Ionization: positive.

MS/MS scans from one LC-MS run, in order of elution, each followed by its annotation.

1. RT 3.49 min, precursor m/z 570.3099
570.309 : 44 "C29H48NO8S+ (precursor)", 511.293 : 27, 510.289 : 87 "C27H44NO6S+", 430.332 : 38 "C27H44NO3+", 412.321 : 100 "C27H42NO2+"
353.178 : 58 "C19H29O4S+", 255.211 : 70 "C19H27+", 161.133 : 79 "C12H17+", 121.065 : 35 "C8H9O+", 70.065 : 64 "C4H8N+"
-> C29H48NO8S+; most likely C29H47NO8S as [M+H]+. No structure assigned. Likely class: Steroids and steroid derivatives.

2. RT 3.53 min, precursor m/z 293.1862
293.186 : 6 "C16H25N2O3+ (precursor)", 275.175 : 5 "C16H23N2O2+", 169.105 : 10, 168.102 : 100 "C9H14NO2+", 150.092 : 13 "C9H12NO+"
126.092 : 7 "C7H12NO+", 109.084 : 2, 108.081 : 32 "C7H10N+", 83.086 : 3, 55.055 : 2
-> Ion formula C16H25N2O3+; adduct and structure open.

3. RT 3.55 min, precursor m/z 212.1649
212.165 : 33 "C12H22NO2+ (precursor)", 166.159 : 27 "C11H20N+", 154.123 : 100 "C9H16NO+", 149.133 : 26 "C11H17+", 121.101 : 12 "C9H13+"
107.086 : 11 "C8H11+", 93.070 : 12 "C7H9+", 83.086 : 17 "C6H11+", 81.070 : 11 "C6H9+", 69.070 : 13 "C5H9+"
-> Tentative composition C12H22NO2+.

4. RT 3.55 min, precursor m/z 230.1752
213.168 : 14, 212.165 : 100 "C12H22NO2+", 195.139 : 11 "C12H19O2+", 194.154 : 13 "C12H20NO+", 167.143 : 10 "C11H19O+"
166.159 : 30 "C11H20N+", 149.133 : 22 "C11H17+", 93.070 : 11 "C7H9+", 83.086 : 13 "C6H11+", 69.070 : 9 "C5H9+"
-> C12H24NO3+; most likely C12H23NO3 as [M+H]+. No structure assigned.
Possible structures for C12H23NO3 [M+H]+ (probability): 12-amino-12-oxododecanoic acid, NC(=O)CCCCCCCCCCC(=O)O (in silico) 0.21; none of these 0.79

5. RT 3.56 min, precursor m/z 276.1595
276.159 : 100 "C16H22NO3+ (precursor)", 212.165 : 4, 154.123 : 6 "C9H16NO+", 149.060 : 6 "C9H9O2+", 138.092 : 8 "C8H12NO+"
128.107 : 3 "C7H14NO+", 123.044 : 30 "C7H7O2+", 112.076 : 8 "C6H10NO+", 86.097 : 24 "C5H12N+", 69.070 : 2 "C5H9+"
-> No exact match. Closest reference: Piperanine, O=C(C=CCCc1ccc2c(c1)OCO2)N1CCCCC1 ([M+H]+ 288.1594), shifted by -12.0000 (-C). Ion C16H22NO3+, neutral C16H21NO3. The link is tentative.

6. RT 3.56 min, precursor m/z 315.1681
315.168 : 100 "C16H24N2NaO3+ (precursor)", 166.123 : 4 "C10H16NO+", 154.123 : 4 "C9H16NO+", 149.060 : 3 "C9H9O2+", 148.074 : 10 "C7H11NNaO+"
133.065 : 15 "C9H9O+", 123.044 : 4 "C7H7O2+", 109.101 : 3 "C8H13+", 107.049 : 22 "C7H7O+", 86.097 : 5 "C5H12N+"
-> Ion formula C16H24N2NaO3+; adduct and structure open. This ion alone may not settle the call.

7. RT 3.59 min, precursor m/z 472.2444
472.244 : 90 "C25H34N3O6+ (precursor)", 347.161 : 66 "C18H23N2O5+", 346.149 : 21, 329.150 : 30 "C18H21N2O4+", 303.170 : 26 "C17H23N2O3+"
287.139 : 100 "C16H19N2O3+", 269.128 : 23 "C16H17N2O2+", 180.102 : 75 "C10H14NO2+", 126.092 : 29 "C7H12NO+", 83.086 : 19 "C6H11+"
-> C25H34N3O6+; most likely C25H33N3O6 as [M+H]+. No structure assigned.

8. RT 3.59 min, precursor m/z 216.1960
181.159 : 50 "C12H21O+", 163.148 : 100 "C12H19+", 121.101 : 31 "C9H13+", 107.086 : 39 "C8H11+", 97.101 : 46 "C7H13+"
95.086 : 25 "C7H11+", 83.086 : 59 "C6H11+", 81.070 : 35 "C6H9+", 69.070 : 29 "C5H9+", 55.055 : 21 "C4H7+"
-> Ion formula C12H26NO2+; adduct and structure open.
